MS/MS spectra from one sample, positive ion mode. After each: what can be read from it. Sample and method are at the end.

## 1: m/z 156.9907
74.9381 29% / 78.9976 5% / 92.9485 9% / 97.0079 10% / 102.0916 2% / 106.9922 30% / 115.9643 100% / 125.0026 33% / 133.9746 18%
No confident match or formula. RT = 5.9 min

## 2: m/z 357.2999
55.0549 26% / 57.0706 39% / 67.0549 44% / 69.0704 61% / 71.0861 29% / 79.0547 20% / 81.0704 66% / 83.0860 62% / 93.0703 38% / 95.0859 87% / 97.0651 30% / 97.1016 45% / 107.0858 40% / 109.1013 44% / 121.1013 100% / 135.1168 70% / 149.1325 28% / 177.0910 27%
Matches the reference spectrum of MG 18:1: C21H40O4, ion [M+H]+. Double-bond position and branching are not determined. RT = 6.1 min.
Assigned peaks: m/z 55.0549 C4H7+; m/z 57.0706 C4H9+; m/z 67.0549 C5H7+; m/z 69.0704 C5H9+; m/z 71.0861 C5H11+; m/z 79.0547 C6H7+; m/z 81.0704 C6H9+; m/z 83.0860 C6H11+; m/z 93.0703 C7H9+; m/z 95.0859 C7H11+; m/z 97.0651 C6H9O+; m/z 97.1016 C7H13+; m/z 107.0858 C8H11+; m/z 109.1013 C8H13+; m/z 135.1168 C10H15+; m/z 149.1325 C11H17+

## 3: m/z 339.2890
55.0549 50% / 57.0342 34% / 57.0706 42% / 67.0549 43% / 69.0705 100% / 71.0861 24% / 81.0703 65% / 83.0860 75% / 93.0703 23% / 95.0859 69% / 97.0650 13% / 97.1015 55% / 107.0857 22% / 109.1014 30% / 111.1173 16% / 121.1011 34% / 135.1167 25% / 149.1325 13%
Lipid MG 18:1 (C21H40O4, [M+H-H2O]+), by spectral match. Double-bond position and branching are not determined. RT = 6.1 min.
Assigned peaks: m/z 55.0549 C4H7+; m/z 57.0342 C3H5O+; m/z 57.0706 C4H9+; m/z 67.0549 C5H7+; m/z 69.0705 C5H9+; m/z 71.0861 C5H11+; m/z 81.0703 C6H9+; m/z 83.0860 C6H11+; m/z 93.0703 C7H9+; m/z 95.0859 C7H11+; m/z 97.0650 C6H9O+; m/z 97.1015 C7H13+; m/z 107.0857 C8H11+; m/z 109.1014 C8H13+; m/z 111.1173 C8H15+; m/z 135.1167 C10H15+; m/z 149.1325 C11H17+ (loss of C10H22O3)

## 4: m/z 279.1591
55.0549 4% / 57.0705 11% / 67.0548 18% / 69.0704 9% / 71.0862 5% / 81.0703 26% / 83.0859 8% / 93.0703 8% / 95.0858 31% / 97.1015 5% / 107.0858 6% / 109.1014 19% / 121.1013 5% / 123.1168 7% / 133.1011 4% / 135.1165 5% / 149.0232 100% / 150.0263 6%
[M+H]+ of C16H22O4. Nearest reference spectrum Dibutyl phthalate, CCCCOC(=O)c1ccccc1C(=O)OCCCC; the fit is partial, so an isomer is as likely. Compound class: Benzenoids > Benzene and substituted derivatives. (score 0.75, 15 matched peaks). RT = 6.1 min.
Assigned peaks: m/z 55.0549 C4H7+; m/z 67.0548 C5H7+; m/z 69.0704 C5H9+; m/z 81.0703 C6H9+ (loss of C10H14O4); m/z 93.0703 C7H9+ (loss of C9H14O4); m/z 95.0858 C7H11+ (loss of C9H12O4); m/z 109.1014 C8H13+ (loss of C8H10O4); m/z 123.1168 C9H15+ (loss of C7H8O4); m/z 133.1011 C10H13+ (loss of C6H10O4); m/z 135.1165 C10H15+ (loss of C6H8O4); m/z 149.0232 C8H5O3+ (loss of C8H18O)

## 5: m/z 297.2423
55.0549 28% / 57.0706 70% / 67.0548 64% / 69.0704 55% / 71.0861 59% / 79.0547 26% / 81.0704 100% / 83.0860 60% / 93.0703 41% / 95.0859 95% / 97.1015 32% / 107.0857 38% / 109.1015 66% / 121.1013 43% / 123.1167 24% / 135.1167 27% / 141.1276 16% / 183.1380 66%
FA 18:2;O, C18H32O3, [M+H]+ (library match). Only the carbons, unsaturation and extra oxygens of the chain are known. RT = 6.3 min.
Assigned peaks: m/z 55.0549 C4H7+; m/z 57.0706 C4H9+; m/z 67.0548 C5H7+; m/z 69.0704 C5H9+; m/z 71.0861 C5H11+; m/z 79.0547 C6H7+; m/z 81.0704 C6H9+; m/z 83.0860 C6H11+; m/z 93.0703 C7H9+; m/z 95.0859 C7H11+; m/z 97.1015 C7H13+; m/z 107.0857 C8H11+ (loss of C10H22O3); m/z 109.1015 C8H13+ (loss of C10H20O3); m/z 123.1167 C9H15+ (loss of C9H18O3); m/z 135.1167 C10H15+ (loss of C8H18O3)

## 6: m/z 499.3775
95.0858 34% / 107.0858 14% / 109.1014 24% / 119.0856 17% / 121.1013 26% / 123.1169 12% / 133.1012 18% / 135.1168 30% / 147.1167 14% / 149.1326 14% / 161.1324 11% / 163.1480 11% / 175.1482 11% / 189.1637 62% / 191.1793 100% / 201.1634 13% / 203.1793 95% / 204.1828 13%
[M+H]+ of Ursolic acid 3-acetate (C32H50O4); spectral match. CC(=O)OC1CCC2(C)C(CCC3(C)C2CC=C2C4C(C)C(C)CCC4(C(=O)O)CCC23C)C1(C)C The isomer Oleanolic acid 3-acetate (CC(=O)OC1CCC2(C)C(CCC3(C)C2CC=C2C4CC(C)(C)CCC4(C(=O)O)CCC23C)C1(C)C) fits about as well. RT = 6.3 min.
Assigned peaks: m/z 95.0858 C7H11+; m/z 107.0858 C8H11+; m/z 109.1014 C8H13+; m/z 119.0856 C9H11+; m/z 123.1169 C9H15+; m/z 133.1012 C10H13+; m/z 135.1168 C10H15+; m/z 147.1167 C11H15+; m/z 149.1326 C11H17+; m/z 161.1324 C12H17+; m/z 163.1480 C12H19+; m/z 175.1482 C13H19+; m/z 189.1637 C14H21+; m/z 191.1793 C14H23+; m/z 201.1634 C15H21+; m/z 203.1793 C15H23+

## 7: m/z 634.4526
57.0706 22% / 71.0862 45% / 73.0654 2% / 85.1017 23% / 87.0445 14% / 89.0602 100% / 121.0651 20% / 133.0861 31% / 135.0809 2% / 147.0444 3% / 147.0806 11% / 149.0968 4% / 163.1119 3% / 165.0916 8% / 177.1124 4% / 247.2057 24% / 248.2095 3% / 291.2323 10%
[M+NH4]+ of Nonoxynol-9 (C33H60O10); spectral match. CCCCCCCCCc1ccc(OCCOCCOCCOCCOCCOCCOCCOCCOCCO)cc1 Isomers are not excluded. RT = 6.4 min.
Assigned peaks: m/z 57.0706 C4H9+ from *CCCC; m/z 71.0862 C5H11+ from *CCCCC; m/z 85.1017 C6H13+ from *CCCCCC; m/z 87.0445 C4H7O2+; m/z 89.0602 C4H9O2+ from *CCOCCO; m/z 121.0651 C8H9O+; m/z 133.0861 C6H13O3+ from *CCOCCOCCO; m/z 135.0809 C9H11O+; m/z 147.0806 C10H11O+; m/z 149.0968 C10H13O+; m/z 163.1119 C11H15O+; m/z 165.0916 C10H13O2+; m/z 177.1124 C8H17O4+ from *CCOCCOCCOCCO; m/z 247.2057 C17H27O+ from *CCOc1ccc(CCCCCCCCC)cc1; m/z 291.2323 C19H31O2+ from *CCOCCOc1ccc(CCCCCCCCC)cc1

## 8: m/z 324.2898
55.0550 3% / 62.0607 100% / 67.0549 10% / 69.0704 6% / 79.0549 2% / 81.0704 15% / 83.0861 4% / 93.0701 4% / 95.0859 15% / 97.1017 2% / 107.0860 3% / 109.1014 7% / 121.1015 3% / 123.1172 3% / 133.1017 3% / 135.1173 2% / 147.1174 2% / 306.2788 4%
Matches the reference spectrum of NAE 18:2: C20H37NO2, ion [M+H]+. RT = 6.5 min.
Assigned peaks: m/z 55.0550 C4H7+; m/z 62.0607 C2H8NO+; m/z 67.0549 C5H7+; m/z 69.0704 C5H9+; m/z 79.0549 C6H7+; m/z 81.0704 C6H9+; m/z 83.0861 C6H11+; m/z 93.0701 C7H9+; m/z 95.0859 C7H11+; m/z 97.1017 C7H13+; m/z 107.0860 C8H11+; m/z 109.1014 C8H13+; m/z 123.1172 C9H15+; m/z 133.1017 C10H13+ (loss of C10H25NO2); m/z 135.1173 C10H15+ (loss of C10H23NO2); m/z 147.1174 C11H15+ (loss of C9H23NO2); m/z 306.2788 C20H36NO+ (loss of H2O)

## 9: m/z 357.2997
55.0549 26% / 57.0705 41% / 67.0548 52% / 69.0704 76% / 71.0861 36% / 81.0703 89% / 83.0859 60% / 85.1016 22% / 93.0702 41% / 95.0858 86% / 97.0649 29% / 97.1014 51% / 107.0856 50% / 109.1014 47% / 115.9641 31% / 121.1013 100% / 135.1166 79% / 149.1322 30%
[M+H]+ of MG 18:1, C21H40O4; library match, given at the level the spectrum supports. The chain is known only by its carbons and double bonds. RT = 6.7 min.
Assigned peaks: m/z 55.0549 C4H7+; m/z 57.0705 C4H9+; m/z 67.0548 C5H7+; m/z 69.0704 C5H9+; m/z 71.0861 C5H11+; m/z 81.0703 C6H9+; m/z 83.0859 C6H11+; m/z 85.1016 C6H13+; m/z 93.0702 C7H9+; m/z 95.0858 C7H11+; m/z 97.0649 C6H9O+; m/z 97.1014 C7H13+; m/z 107.0856 C8H11+; m/z 109.1014 C8H13+; m/z 135.1166 C10H15+; m/z 149.1322 C11H17+

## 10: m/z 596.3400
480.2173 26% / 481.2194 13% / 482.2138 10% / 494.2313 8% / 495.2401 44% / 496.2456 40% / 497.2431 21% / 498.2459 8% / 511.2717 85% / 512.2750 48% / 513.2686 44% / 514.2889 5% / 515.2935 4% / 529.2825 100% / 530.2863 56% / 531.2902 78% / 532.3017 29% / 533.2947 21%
Unknown. RT = 6.8 min

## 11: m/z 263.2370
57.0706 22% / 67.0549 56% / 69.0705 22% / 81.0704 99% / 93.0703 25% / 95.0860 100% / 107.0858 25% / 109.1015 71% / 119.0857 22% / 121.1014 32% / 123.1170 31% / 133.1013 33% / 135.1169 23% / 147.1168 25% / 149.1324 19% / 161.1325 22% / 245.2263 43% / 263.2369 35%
Neutral formula C18H30O ([M+H]+); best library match 2,4,6-Tri-tert-butylphenol, SMILES CC(C)(C)c1cc(C(C)(C)C)c(O)c(C(C)(C)C)c1. Compound class: Benzenoids > Benzene and substituted derivatives. RT = 7.3 min.
Assigned peaks: m/z 57.0706 C4H9+; m/z 67.0549 C5H7+ (loss of C13H24O); m/z 69.0705 C5H9+ (loss of C13H22O); m/z 81.0704 C6H9+ (loss of C12H22O); m/z 93.0703 C7H9+ (loss of C11H22O); m/z 95.0860 C7H11+ (loss of C11H20O); m/z 107.0858 C8H11+ (loss of C10H20O); m/z 109.1015 C8H13+ (loss of C10H18O); m/z 119.0857 C9H11+ (loss of C9H20O); m/z 123.1170 C9H15+ (loss of C9H16O); m/z 133.1013 C10H13+ (loss of C8H18O); m/z 135.1169 C10H15+ (loss of C8H16O); m/z 147.1168 C11H15+ (loss of C7H16O); m/z 149.1324 C11H17+ (loss of C7H14O); m/z 161.1325 C12H17+ (loss of C6H14O); m/z 245.2263 C18H29+ (loss of H2O); m/z 263.2369 C18H31O+ (precursor)

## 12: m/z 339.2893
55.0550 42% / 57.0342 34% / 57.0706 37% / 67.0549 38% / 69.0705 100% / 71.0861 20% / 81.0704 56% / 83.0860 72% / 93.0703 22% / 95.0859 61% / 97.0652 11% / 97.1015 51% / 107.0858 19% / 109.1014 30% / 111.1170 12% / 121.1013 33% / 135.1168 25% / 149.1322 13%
C21H40O4, seen as [M+H-H2O]+: MG 18:1. RT = 7.5 min.
Assigned peaks: m/z 55.0550 C4H7+; m/z 57.0342 C3H5O+; m/z 57.0706 C4H9+; m/z 67.0549 C5H7+; m/z 69.0705 C5H9+; m/z 71.0861 C5H11+; m/z 81.0704 C6H9+; m/z 83.0860 C6H11+; m/z 93.0703 C7H9+; m/z 95.0859 C7H11+; m/z 97.0652 C6H9O+; m/z 97.1015 C7H13+; m/z 107.0858 C8H11+; m/z 109.1014 C8H13+; m/z 111.1170 C8H15+; m/z 135.1168 C10H15+; m/z 149.1322 C11H17+ (loss of C10H22O3)

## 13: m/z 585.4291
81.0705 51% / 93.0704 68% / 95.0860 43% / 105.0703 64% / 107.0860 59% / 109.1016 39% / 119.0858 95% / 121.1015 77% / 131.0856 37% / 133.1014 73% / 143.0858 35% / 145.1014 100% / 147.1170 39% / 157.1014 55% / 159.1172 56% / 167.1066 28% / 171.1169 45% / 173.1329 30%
Tentative: Antheraxanthin (C40H56O3, [M+H]+), CC(C=CC=C(C)C=CC1=C(C)CC(O)CC1(C)C)=CC=CC=C(C)C=CC=C(C)C=CC12OC1(C)CC(O)CC2(C)C, or a close isomer. RT = 8.0 min.
Assigned peaks: m/z 93.0704 C7H9+; m/z 95.0860 C7H11+; m/z 105.0703 C8H9+; m/z 107.0860 C8H11+; m/z 109.1016 C8H13+; m/z 119.0858 C9H11+; m/z 131.0856 C10H11+; m/z 133.1014 C10H13+; m/z 143.0858 C11H11+; m/z 145.1014 C11H13+; m/z 147.1170 C11H15+; m/z 157.1014 C12H13+; m/z 159.1172 C12H15+; m/z 171.1169 C13H15+; m/z 173.1329 C13H17+

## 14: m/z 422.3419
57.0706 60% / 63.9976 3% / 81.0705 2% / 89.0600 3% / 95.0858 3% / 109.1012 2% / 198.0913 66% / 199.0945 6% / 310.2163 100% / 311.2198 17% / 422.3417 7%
No annotation. RT = 8.5 min

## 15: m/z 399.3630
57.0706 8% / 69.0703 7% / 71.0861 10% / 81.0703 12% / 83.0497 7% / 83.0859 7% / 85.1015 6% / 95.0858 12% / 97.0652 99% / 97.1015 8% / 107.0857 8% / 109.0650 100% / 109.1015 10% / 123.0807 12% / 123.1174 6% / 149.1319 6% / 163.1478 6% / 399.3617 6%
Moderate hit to Brassicasterol, CC(C)C(C)C=CC(C)C1CCC2C3CC=C4CC(O)CCC4(C)C3CCC12C; C28H46O as [M+H]+. The formula is firmer than the structure. RT = 9.6 min.
Assigned peaks: m/z 71.0861 C5H11+; m/z 81.0703 C6H9+; m/z 83.0497 C5H7O+; m/z 85.1015 C6H13+; m/z 95.0858 C7H11+; m/z 97.0652 C6H9O+; m/z 97.1015 C7H13+; m/z 107.0857 C8H11+; m/z 109.0650 C7H9O+; m/z 123.0807 C8H11O+; m/z 123.1174 C9H15+; m/z 149.1319 C11H17+; m/z 399.3617 C28H47O+ (precursor)

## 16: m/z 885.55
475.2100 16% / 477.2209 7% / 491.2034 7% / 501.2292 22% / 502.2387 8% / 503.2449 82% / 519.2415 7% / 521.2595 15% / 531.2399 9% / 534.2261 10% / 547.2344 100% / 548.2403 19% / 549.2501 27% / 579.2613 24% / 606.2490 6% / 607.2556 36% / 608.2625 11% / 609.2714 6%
Unassigned. RT = 9.8 min

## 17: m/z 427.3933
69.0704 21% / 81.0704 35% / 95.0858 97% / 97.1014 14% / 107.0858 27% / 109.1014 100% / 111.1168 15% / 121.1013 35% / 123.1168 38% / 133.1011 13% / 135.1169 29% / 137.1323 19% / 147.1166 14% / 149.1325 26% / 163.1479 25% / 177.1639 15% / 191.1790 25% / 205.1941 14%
Tentative: lanosterol (C30H50O, [M+H]+), CC(C)=CCCC(C)C1CCC2(C)C3=C(CCC12C)C1(C)CCC(O)C(C)(C)C1CC3, or a close isomer. Class: Lipids and lipid-like molecules / Prenol lipids. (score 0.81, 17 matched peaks). RT = 10.3 min.
Assigned peaks: m/z 69.0704 C5H9+; m/z 81.0704 C6H9+; m/z 95.0858 C7H11+; m/z 107.0858 C8H11+; m/z 109.1014 C8H13+; m/z 123.1168 C9H15+; m/z 133.1011 C10H13+; m/z 135.1169 C10H15+; m/z 137.1323 C10H17+; m/z 147.1166 C11H15+; m/z 149.1325 C11H17+; m/z 191.1790 C14H23+

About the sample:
Sample origin: Euphorbiaceae
Acquired on: Q-Exactive Plus
Preparation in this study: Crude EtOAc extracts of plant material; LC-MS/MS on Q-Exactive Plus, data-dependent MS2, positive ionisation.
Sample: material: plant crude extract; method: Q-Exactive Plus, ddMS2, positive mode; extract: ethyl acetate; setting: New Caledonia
Title: New Caledonian Euphorbiaceae part2
